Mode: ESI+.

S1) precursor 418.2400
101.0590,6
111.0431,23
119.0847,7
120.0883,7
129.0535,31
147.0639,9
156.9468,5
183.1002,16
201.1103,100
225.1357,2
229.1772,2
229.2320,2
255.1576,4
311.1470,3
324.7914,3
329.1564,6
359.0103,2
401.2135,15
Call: Ion formula C20H36NO8+; adduct and structure open. Estimated probability 1.00. RT = 3.5 min.
Annotated peaks: 101.0590 C5H9O2+ | 111.0431 C6H7O2+ | 119.0847 C9H11+ | 129.0535 C6H9O3+ | 147.0639 C6H11O4+ | 183.1002 C10H15O3+ | 201.1103 C10H17O4+ | 255.1576 C14H23O4+ loss of C6H13NO4 | 329.1564 C16H25O7+ loss of C4H11NO | 401.2135 C20H33O8+ loss of NH3

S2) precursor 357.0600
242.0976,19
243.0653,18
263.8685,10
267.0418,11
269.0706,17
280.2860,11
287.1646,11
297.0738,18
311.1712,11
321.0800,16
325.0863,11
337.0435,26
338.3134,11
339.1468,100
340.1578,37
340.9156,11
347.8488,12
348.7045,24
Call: Unassigned. RT = 5.3 min

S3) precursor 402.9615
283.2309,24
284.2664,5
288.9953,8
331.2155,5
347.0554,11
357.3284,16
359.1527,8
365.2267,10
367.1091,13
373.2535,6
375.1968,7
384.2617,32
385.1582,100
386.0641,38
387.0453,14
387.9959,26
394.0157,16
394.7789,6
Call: No annotation. RT = 7.2 min

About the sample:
Organism or sample type: Homo sapiens
MS platform: LTQ Orbitrap Velos
Study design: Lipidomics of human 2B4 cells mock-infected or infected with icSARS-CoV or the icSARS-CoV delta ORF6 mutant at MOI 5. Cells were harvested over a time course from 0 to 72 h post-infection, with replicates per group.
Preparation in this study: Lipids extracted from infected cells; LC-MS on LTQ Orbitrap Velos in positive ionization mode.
This injection: time: 24 h post-infection; treatment: icSARS-CoV delta ORF6 mutant infection; dose: MOI 5; material: cells; method: lipidomics, positive ionization, LTQ Orbitrap Velos; strain: 2B4
Data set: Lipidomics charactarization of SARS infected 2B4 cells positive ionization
